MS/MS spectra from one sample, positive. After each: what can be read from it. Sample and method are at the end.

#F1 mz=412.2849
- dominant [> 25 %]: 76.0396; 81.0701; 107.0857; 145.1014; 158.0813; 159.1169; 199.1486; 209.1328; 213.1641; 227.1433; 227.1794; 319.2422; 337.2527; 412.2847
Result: Ion formula C26H38NO3+; adduct and structure open. Estimated probability 0.99. tR 235 s.
Peak formulas, by exact mass: 76.0396 C2H6NO2+; 81.0701 C6H9+; 107.0857 C8H11+; 145.1014 C11H13+; 158.0813 C7H12NO3+; 159.1169 C12H15+; 199.1486 C15H19+; 209.1328 C16H17+; 213.1641 C16H21+; 227.1433 C16H19O+; 227.1794 C17H23+; 319.2422 C24H31+ (loss of C2H7NO3); 337.2527 C24H33O+ (loss of C2H5NO2); 412.2847 C26H38NO3+ (precursor)

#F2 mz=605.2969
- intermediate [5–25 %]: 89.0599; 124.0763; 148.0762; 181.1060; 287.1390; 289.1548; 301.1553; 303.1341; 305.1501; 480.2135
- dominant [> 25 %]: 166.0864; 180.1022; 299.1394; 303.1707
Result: C33H41N4O7+; most likely C33H40N4O7 as [M+H]+. No structure assigned. Estimated probability 0.92. tR 229 s.
Peak formulas, by exact mass: 124.0763 C7H10NO+; 148.0762 C9H10NO+; 166.0864 C9H12NO2+; 180.1022 C10H14NO2+; 287.1390 C16H19N2O3+; 289.1548 C16H21N2O3+; 299.1394 C17H19N2O3+; 301.1553 C17H21N2O3+; 303.1341 C16H19N2O4+; 303.1707 C17H23N2O3+; 305.1501 C16H21N2O4+; 480.2135 C26H30N3O6+

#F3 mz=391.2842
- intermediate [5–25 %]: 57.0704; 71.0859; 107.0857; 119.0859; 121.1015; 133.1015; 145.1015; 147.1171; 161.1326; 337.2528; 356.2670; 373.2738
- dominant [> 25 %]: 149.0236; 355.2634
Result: Ion formula C24H39O4+; adduct and structure open. Class: Steroids and steroid derivatives. Estimated probability 0.99. tR 236 s.
Peak formulas, by exact mass: 57.0704 C4H9+; 71.0859 C5H11+; 107.0857 C8H11+; 119.0859 C9H11+; 121.1015 C9H13+; 133.1015 C10H13+; 145.1015 C11H13+; 147.1171 C11H15+; 149.0236 C8H5O3+; 161.1326 C12H17+; 337.2528 C24H33O+ (loss of 3 H2O); 355.2634 C24H35O2+ (loss of 2 H2O); 373.2738 C24H37O3+ (loss of H2O)

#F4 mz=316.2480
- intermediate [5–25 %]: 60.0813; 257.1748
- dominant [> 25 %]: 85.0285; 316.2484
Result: CAR 10:0, C17H33NO4, [M+H]+ (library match). tR 238 s.
Peak formulas, by exact mass: 60.0813 C3H10N+; 85.0285 C4H5O2+; 257.1748 C14H25O4+ (loss of C3H9N); 316.2484 C17H34NO4+ (precursor)

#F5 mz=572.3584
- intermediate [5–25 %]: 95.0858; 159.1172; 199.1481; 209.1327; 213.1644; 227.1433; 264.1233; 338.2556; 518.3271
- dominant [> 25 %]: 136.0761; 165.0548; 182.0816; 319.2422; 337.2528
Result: Tyr-CA, C33H49NO7, [M+H]+, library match (level 2). SMILES CC(CCC(=O)NC(Cc1ccc(O)cc1)C(=O)O)C1CCC2C3C(O)CC4CC(O)CCC4(C)C3CC(O)C12C Could also be Tyr-aMCA (CC(CCC(=O)NC(Cc1ccc(O)cc1)C(=O)O)C1CCC2C3C(O)C(O)C4CC(O)CCC4(C)C3CCC12C). tR 247 s.
Peak formulas, by exact mass: 136.0761 C8H10NO+; 159.1172 C12H15+; 165.0548 C9H9O3+; 182.0816 C9H12NO3+; 199.1481 C15H19+; 209.1327 C16H17+; 213.1644 C16H21+; 227.1433 C16H19O+; 264.1233 C14H18NO4+; 319.2422 C24H31+; 337.2528 C24H33O+; 518.3271 C33H44NO4+ (loss of 3 H2O)

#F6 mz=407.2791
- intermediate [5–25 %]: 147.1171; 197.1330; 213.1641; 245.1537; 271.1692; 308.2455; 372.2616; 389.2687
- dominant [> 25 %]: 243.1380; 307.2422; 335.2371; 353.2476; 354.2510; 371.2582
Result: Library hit: 3-alpha-7-beta-12-keto; C24H38O5; [M+H]+; CC(CCC(=O)O)C1CCC2C3C(O)CC4CC(O)CCC4(C)C3CC(=O)C12C. tR 244 s.
Peak formulas, by exact mass: 147.1171 C11H15+; 197.1330 C15H17+; 213.1641 C16H21+; 245.1537 C16H21O2+; 307.2422 C23H31+; 335.2371 C24H31O+ (loss of H8O4); 353.2476 C24H33O2+ (loss of 3 H2O); 371.2582 C24H35O3+ (loss of 2 H2O); 389.2687 C24H37O4+ (loss of H2O)

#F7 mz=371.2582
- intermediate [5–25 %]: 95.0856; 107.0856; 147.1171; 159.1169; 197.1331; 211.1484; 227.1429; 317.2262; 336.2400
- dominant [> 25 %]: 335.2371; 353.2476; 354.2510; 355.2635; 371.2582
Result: Ion formula C24H35O3+; adduct and structure open. Class: Steroids and steroid derivatives. Estimated probability 1.00. tR 243 s.
Peak formulas, by exact mass: 95.0856 C7H11+; 107.0856 C8H11+; 147.1171 C11H15+; 159.1169 C12H15+; 197.1331 C15H17+; 211.1484 C16H19+; 227.1429 C16H19O+; 317.2262 C24H29+ (loss of 3 H2O); 335.2371 C24H31O+ (loss of 2 H2O); 353.2476 C24H33O2+ (loss of H2O); 371.2582 C24H35O3+ (precursor)

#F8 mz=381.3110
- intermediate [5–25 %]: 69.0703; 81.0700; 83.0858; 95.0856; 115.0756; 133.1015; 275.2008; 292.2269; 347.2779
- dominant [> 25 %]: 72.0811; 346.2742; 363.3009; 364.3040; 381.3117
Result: C22H41N2O3+; most likely C22H40N2O3 as [M+H]+. No structure assigned. Estimated probability 0.92. tR 247 s.
Peak formulas, by exact mass: 69.0703 C5H9+; 72.0811 C4H10N+; 81.0700 C6H9+; 83.0858 C6H11+; 95.0856 C7H11+; 115.0756 C6H11O2+; 133.1015 C10H13+; 292.2269 C18H30NO2+ (loss of C4H11NO); 346.2742 C22H36NO2+ (loss of H2O + NH3); 363.3009 C22H39N2O2+ (loss of H2O); 381.3117 C22H41N2O3+ (precursor)

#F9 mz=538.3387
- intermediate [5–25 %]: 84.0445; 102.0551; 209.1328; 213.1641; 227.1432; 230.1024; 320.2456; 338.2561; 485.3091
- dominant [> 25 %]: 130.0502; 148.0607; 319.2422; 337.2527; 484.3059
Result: Neutral formula C29H47NO8 ([M+H]+); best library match Glu-CA, SMILES CC(CCC(=O)NC(CCC(=O)O)C(=O)O)C1CCC2C3C(O)CC4CC(O)CCC4(C)C3CC(O)C12C. The isomer Glu-aMCA (CC(CCC(=O)NC(CCC(=O)O)C(=O)O)C1CCC2C3C(O)C(O)C4CC(O)CCC4(C)C3CCC12C) fits about as well. tR 231 s.
Peak formulas, by exact mass: 84.0445 C4H6NO+; 102.0551 C4H8NO2+; 130.0502 C5H8NO3+; 148.0607 C5H10NO4+; 209.1328 C16H17+; 213.1641 C16H21+; 227.1432 C16H19O+; 230.1024 C10H16NO5+; 484.3059 C29H42NO5+ (loss of 3 H2O)

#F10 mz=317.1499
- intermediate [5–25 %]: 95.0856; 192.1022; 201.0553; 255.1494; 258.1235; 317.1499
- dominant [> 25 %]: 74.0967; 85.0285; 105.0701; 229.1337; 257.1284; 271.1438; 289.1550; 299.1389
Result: C17H21N2O4+; most likely C17H20N2O4 as [M+H]+. No structure assigned. Estimated probability 0.82. tR 229 s.
Peak formulas, by exact mass: 74.0967 C4H12N+; 85.0285 C4H5O2+; 95.0856 C7H11+; 105.0701 C8H9+; 192.1022 C11H14NO2+; 201.0553 C12H9O3+; 229.1337 C14H17N2O+ (loss of C3H4O3); 255.1494 C16H19N2O+ (loss of CH2O3); 257.1284 C15H17N2O2+ (loss of C2H4O2); 271.1438 C16H19N2O2+ (loss of CH2O2); 289.1550 C16H21N2O3+ (loss of CO); 299.1389 C17H19N2O3+ (loss of H2O); 317.1499 C17H21N2O4+ (precursor)

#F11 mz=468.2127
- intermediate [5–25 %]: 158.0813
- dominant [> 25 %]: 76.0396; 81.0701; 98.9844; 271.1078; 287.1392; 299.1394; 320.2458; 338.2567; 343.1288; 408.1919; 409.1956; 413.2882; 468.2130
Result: C25H30N3O6+; most likely C25H29N3O6 as [M+H]+. No structure assigned. Estimated probability 0.93. tR 232 s.
Peak formulas, by exact mass: 76.0396 C2H6NO2+; 81.0701 C6H9+; 158.0813 C7H12NO3+; 271.1078 C15H15N2O3+; 287.1392 C16H19N2O3+; 299.1394 C17H19N2O3+; 343.1288 C18H19N2O5+; 408.1919 C23H26N3O4+ (loss of C2H4O2); 468.2130 C25H30N3O6+ (precursor)

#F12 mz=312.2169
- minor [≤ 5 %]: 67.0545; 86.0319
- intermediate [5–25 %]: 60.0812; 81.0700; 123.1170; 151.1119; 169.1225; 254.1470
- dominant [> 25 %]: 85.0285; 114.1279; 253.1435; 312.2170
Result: Lipid: CAR 10:2 (C17H29NO4, [M+H]+). Double-bond position and branching are not determined. tR 227 s.
Peak formulas, by exact mass: 60.0812 C3H10N+; 67.0545 C5H7+; 81.0700 C6H9+; 85.0285 C4H5O2+; 114.1279 C7H16N+; 123.1170 C9H15+; 151.1119 C10H15O+; 169.1225 C10H17O2+; 253.1435 C14H21O4+ (loss of C3H9N); 312.2170 C17H30NO4+ (precursor)

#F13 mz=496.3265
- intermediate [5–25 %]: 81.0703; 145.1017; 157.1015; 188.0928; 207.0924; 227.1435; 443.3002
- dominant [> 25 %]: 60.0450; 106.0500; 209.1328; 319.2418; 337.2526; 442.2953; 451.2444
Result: Level 3: C27H45NO7 | [M+H]+ | Ser-CA or isomer | CC(CCC(=O)NC(CO)C(=O)O)C1CCC2C3C(O)CC4CC(O)CCC4(C)C3CC(O)C12C Could also be Ser-aMCA (CC(CCC(=O)NC(CO)C(=O)O)C1CCC2C3C(O)C(O)C4CC(O)CCC4(C)C3CCC12C). tR 229 s.
Peak formulas, by exact mass: 106.0500 C3H8NO3+; 145.1017 C11H13+; 157.1015 C12H13+; 188.0928 C8H14NO4+; 209.1328 C16H17+; 227.1435 C16H19O+; 319.2418 C24H31+; 337.2526 C24H33O+; 442.2953 C27H40NO4+ (loss of 3 H2O)

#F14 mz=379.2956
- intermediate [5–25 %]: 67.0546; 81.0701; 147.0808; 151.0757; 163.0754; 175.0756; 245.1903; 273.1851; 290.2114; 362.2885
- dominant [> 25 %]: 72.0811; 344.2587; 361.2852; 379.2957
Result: C22H39N2O3+; most likely C22H38N2O3 as [M+H]+. No structure assigned. Estimated probability 0.88. tR 235 s.
Peak formulas, by exact mass: 67.0546 C5H7+; 72.0811 C4H10N+; 81.0701 C6H9+; 147.0808 C10H11O+; 151.0757 C9H11O2+; 163.0754 C10H11O2+; 175.0756 C11H11O2+; 245.1903 C17H25O+; 290.2114 C18H28NO2+ (loss of C4H11NO); 344.2587 C22H34NO2+ (loss of H2O + NH3); 361.2852 C22H37N2O2+ (loss of H2O); 379.2957 C22H39N2O3+ (precursor)

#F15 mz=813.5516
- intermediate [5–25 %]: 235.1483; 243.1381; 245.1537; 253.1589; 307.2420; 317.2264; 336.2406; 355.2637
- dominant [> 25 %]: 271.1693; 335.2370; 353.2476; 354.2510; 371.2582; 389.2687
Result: Ion formula C48H77O10+; adduct and structure open. Estimated probability 1.00. tR 242 s.
Peak formulas, by exact mass: 235.1483 C18H19+; 243.1381 C16H19O2+; 245.1537 C16H21O2+; 253.1589 C18H21O+; 271.1693 C18H23O2+; 307.2420 C23H31+; 317.2264 C24H29+; 335.2370 C24H31O+; 353.2476 C24H33O2+; 355.2637 C24H35O2+; 371.2582 C24H35O3+; 389.2687 C24H37O4+

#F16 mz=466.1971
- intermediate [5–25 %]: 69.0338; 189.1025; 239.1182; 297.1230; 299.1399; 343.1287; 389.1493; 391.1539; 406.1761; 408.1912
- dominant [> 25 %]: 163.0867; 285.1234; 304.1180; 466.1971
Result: C25H28N3O6+; most likely C25H27N3O6 as [M+H]+. No structure assigned. Class: Tetrapyrroles and derivatives. Estimated probability 0.93. tR 230 s.
Peak formulas, by exact mass: 69.0338 C4H5O+; 163.0867 C9H11N2O+; 189.1025 C11H13N2O+; 239.1182 C15H15N2O+; 285.1234 C16H17N2O3+; 297.1230 C17H17N2O3+; 299.1399 C17H19N2O3+; 304.1180 C16H18NO5+; 343.1287 C18H19N2O5+; 389.1493 C23H21N2O4+ (loss of C2H7NO2); 391.1539 C24H23O5+ (loss of CH5N3O); 406.1761 C23H24N3O4+ (loss of C2H4O2); 408.1912 C23H26N3O4+ (loss of C2H2O2); 466.1971 C25H28N3O6+ (precursor)
Chance of each structure for C25H27N3O6 [M+H]+: Uroerythrin, C=CC1=C(C)C(=O)N=C1C=c1[nH]c(=Cc2[nH]c(O)c(C)c2CCC(=O)O)c(CCC(=O)O)c1C: 29%; C=CC1=C(C)C(=Cc2[nH]c(C=C3NC(=O)C(C)=C3CCC(=O)O)c(CCC(=O)O)c2C)NC1=O: 25%; none of these: 46%

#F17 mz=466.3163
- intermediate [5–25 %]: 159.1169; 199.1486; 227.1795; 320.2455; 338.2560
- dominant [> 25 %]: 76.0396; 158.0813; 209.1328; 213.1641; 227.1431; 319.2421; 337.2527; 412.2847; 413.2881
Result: Neutral formula C26H43NO6 ([M+H]+); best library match glycocholic acid, SMILES OC1CC2C(C(O)CC3CC(O)CCC32C)C2CCC(C(C)CCC(=O)NCC(=O)O)C12C. Compound class: Steroids and steroid derivatives. tR 233 s.
Peak formulas, by exact mass: 76.0396 C2H6NO2+; 158.0813 C7H12NO3+ (*C(C)CCC(=O)NCC(=O)O); 159.1169 C12H15+; 199.1486 C15H19+; 209.1328 C16H17+; 213.1641 C16H21+; 227.1431 C16H19O+; 227.1795 C17H23+; 319.2421 C24H31+; 337.2527 C24H33O+; 412.2847 C26H38NO3+ (loss of 3 H2O)

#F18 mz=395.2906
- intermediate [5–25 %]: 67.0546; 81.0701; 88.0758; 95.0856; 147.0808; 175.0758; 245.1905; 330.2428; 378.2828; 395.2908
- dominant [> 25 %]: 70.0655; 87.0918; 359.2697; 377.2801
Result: C22H39N2O4+; most likely C22H38N2O4 as [M+H]+. No structure assigned. Estimated probability 0.84. tR 230 s.
Peak formulas, by exact mass: 67.0546 C5H7+; 70.0655 C4H8N+; 81.0701 C6H9+; 87.0918 C4H11N2+; 88.0758 C4H10NO+; 95.0856 C7H11+; 147.0808 C10H11O+; 175.0758 C11H11O2+; 245.1905 C17H25O+; 330.2428 C21H32NO2+ (loss of CH7NO2); 359.2697 C22H35N2O2+ (loss of 2 H2O); 377.2801 C22H37N2O3+ (loss of H2O); 395.2908 C22H39N2O4+ (precursor)

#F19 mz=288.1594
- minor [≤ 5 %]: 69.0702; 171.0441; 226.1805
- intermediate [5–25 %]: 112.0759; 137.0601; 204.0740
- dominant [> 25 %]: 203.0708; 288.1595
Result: Ion formula C17H22NO3+; adduct and structure open. Class: Phenols. Estimated probability 1.00. tR 243 s.
Peak formulas, by exact mass: 69.0702 C5H9+; 112.0759 C6H10NO+; 137.0601 C8H9O2+; 171.0441 C11H7O2+; 203.0708 C12H11O3+ (loss of C5H11N); 288.1595 C17H22NO3+ (precursor)

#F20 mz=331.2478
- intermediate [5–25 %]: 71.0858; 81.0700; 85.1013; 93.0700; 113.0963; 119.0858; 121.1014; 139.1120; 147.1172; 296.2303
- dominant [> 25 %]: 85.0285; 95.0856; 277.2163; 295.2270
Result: C18H35O5+; most likely C18H34O5 as [M+H]+. No structure assigned. Estimated probability 0.93. tR 246 s.
Peak formulas, by exact mass: 71.0858 C5H11+; 81.0700 C6H9+; 85.0285 C4H5O2+; 85.1013 C6H13+; 93.0700 C7H9+; 95.0856 C7H11+; 113.0963 C7H13O+; 119.0858 C9H11+; 121.1014 C9H13+; 139.1120 C9H15O+; 147.1172 C11H15+; 277.2163 C18H29O2+ (loss of 3 H2O); 295.2270 C18H31O3+ (loss of 2 H2O)

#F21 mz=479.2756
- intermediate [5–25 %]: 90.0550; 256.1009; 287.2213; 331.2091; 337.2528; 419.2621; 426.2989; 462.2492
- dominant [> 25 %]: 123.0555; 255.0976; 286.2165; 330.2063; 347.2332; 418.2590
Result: Ion formula C25H39N2O7+; adduct and structure open. Estimated probability 0.92. tR 245 s.
Peak formulas, by exact mass: 90.0550 C3H8NO2+; 123.0555 C6H7N2O+; 255.0976 C11H15N2O5+; 286.2165 C19H28NO+; 330.2063 C20H28NO3+; 337.2528 C24H33O+; 347.2332 C20H31N2O3+; 418.2590 C24H36NO5+ (loss of CH3NO2); 462.2492 C25H36NO7+ (loss of NH3)

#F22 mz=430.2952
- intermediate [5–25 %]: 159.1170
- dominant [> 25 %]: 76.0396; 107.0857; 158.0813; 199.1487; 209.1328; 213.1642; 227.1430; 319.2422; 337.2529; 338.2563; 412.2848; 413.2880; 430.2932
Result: Ion formula C26H40NO4+; adduct and structure open. Class: Steroids and steroid derivatives. Estimated probability 1.00. tR 235 s.
Peak formulas, by exact mass: 76.0396 C2H6NO2+; 107.0857 C8H11+; 158.0813 C7H12NO3+; 159.1170 C12H15+; 199.1487 C15H19+; 209.1328 C16H17+; 213.1642 C16H21+; 227.1430 C16H19O+; 319.2422 C24H31+; 337.2529 C24H33O+ (loss of C2H7NO3); 412.2848 C26H38NO3+ (loss of H2O); 430.2932 C26H40NO4+ (precursor)

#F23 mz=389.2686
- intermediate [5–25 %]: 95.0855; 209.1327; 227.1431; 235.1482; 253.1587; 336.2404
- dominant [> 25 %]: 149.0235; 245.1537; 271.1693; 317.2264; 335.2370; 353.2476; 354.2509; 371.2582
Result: Ion formula C24H37O4+; adduct and structure open. Class: Steroids and steroid derivatives. Estimated probability 1.00. tR 240 s.
Peak formulas, by exact mass: 95.0855 C7H11+; 149.0235 C8H5O3+; 209.1327 C16H17+; 227.1431 C16H19O+; 245.1537 C16H21O2+; 271.1693 C18H23O2+; 317.2264 C24H29+ (loss of H8O4); 335.2370 C24H31O+ (loss of 3 H2O); 353.2476 C24H33O2+ (loss of 2 H2O); 371.2582 C24H35O3+ (loss of H2O)

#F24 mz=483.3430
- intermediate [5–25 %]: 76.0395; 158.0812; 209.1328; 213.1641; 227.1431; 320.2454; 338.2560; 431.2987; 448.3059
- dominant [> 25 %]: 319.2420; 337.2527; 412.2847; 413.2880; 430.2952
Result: [M+NH4]+, C26H43NO6, CC(CCC(=O)NCC(=O)O)C1CCC2C3C(O)CC4CC(O)CCC4(C)C3CC(O)C12C, glycocholic acid [level 2] Regioisomers cannot be ruled out by MS2. Compound class: Steroids and steroid derivatives. tR 234 s.
Peak formulas, by exact mass: 76.0395 C2H6NO2+; 158.0812 C7H12NO3+ (*C(C)CCC(=O)NCC(=O)O); 209.1328 C16H17+; 213.1641 C16H21+; 227.1431 C16H19O+; 319.2420 C24H31+; 337.2527 C24H33O+; 412.2847 C26H38NO3+ (loss of H9NO3); 430.2952 C26H40NO4+ (loss of 2 H2O + NH3)

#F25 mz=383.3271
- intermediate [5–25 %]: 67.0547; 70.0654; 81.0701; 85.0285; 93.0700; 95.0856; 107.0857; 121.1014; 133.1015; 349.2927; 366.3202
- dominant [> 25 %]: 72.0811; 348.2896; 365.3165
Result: C22H43N2O3+; most likely C22H42N2O3 as [M+H]+. No structure assigned. Estimated probability 0.95. tR 237 s.
Peak formulas, by exact mass: 67.0547 C5H7+; 70.0654 C4H8N+; 72.0811 C4H10N+; 81.0701 C6H9+; 85.0285 C4H5O2+; 93.0700 C7H9+; 95.0856 C7H11+; 107.0857 C8H11+; 121.1014 C9H13+; 133.1015 C10H13+; 348.2896 C22H38NO2+ (loss of H2O + NH3); 365.3165 C22H41N2O2+ (loss of H2O)

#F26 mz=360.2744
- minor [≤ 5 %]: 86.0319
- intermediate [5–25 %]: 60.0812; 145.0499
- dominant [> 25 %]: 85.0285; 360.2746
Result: acylcarnitine; CAR 12:0;O; C19H37NO5; [M+H]+. The places of the oxygens and of any double bond are not determined. tR 237 s.
Peak formulas, by exact mass: 60.0812 C3H10N+; 85.0285 C4H5O2+; 145.0499 C6H9O4+; 360.2746 C19H38NO5+ (precursor)

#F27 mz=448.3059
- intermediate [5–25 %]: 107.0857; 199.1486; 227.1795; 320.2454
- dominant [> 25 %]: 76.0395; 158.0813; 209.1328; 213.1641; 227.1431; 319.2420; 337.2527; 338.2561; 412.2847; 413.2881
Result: Ion formula C26H42NO5+; adduct and structure open. Estimated probability 1.00. tR 234 s.
Peak formulas, by exact mass: 76.0395 C2H6NO2+; 107.0857 C8H11+; 158.0813 C7H12NO3+; 199.1486 C15H19+; 209.1328 C16H17+; 213.1641 C16H21+; 227.1431 C16H19O+; 227.1795 C17H23+; 319.2420 C24H31+; 337.2527 C24H33O+; 412.2847 C26H38NO3+ (loss of 2 H2O)

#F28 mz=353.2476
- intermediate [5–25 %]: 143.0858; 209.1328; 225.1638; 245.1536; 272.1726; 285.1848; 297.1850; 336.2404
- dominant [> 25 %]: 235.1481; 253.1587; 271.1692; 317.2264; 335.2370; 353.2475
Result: Ion formula C24H33O2+; adduct and structure open. Class: Steroids and steroid derivatives. Possibly formed in the source. Estimated probability 0.99. tR 240 s.
Peak formulas, by exact mass: 143.0858 C11H11+; 209.1328 C16H17+; 225.1638 C17H21+; 235.1481 C18H19+; 245.1536 C16H21O2+; 253.1587 C18H21O+; 271.1692 C18H23O2+ (loss of C6H10); 285.1848 C19H25O2+ (loss of C5H8); 297.1850 C20H25O2+ (loss of C4H8); 317.2264 C24H29+ (loss of 2 H2O); 335.2370 C24H31O+ (loss of H2O); 353.2475 C24H33O2+ (precursor)

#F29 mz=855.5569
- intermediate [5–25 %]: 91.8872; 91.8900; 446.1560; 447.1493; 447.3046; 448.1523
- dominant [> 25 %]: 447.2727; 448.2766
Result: No annotation. tR 239 s.

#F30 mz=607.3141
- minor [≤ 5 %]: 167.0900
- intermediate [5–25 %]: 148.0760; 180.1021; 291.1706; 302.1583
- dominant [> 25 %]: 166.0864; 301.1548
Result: Ion formula C33H43N4O7+; adduct and structure open. Estimated probability 0.97. tR 240 s.
Peak formulas, by exact mass: 148.0760 C9H10NO+; 166.0864 C9H12NO2+; 180.1021 C10H14NO2+; 291.1706 C16H23N2O3+; 301.1548 C17H21N2O3+
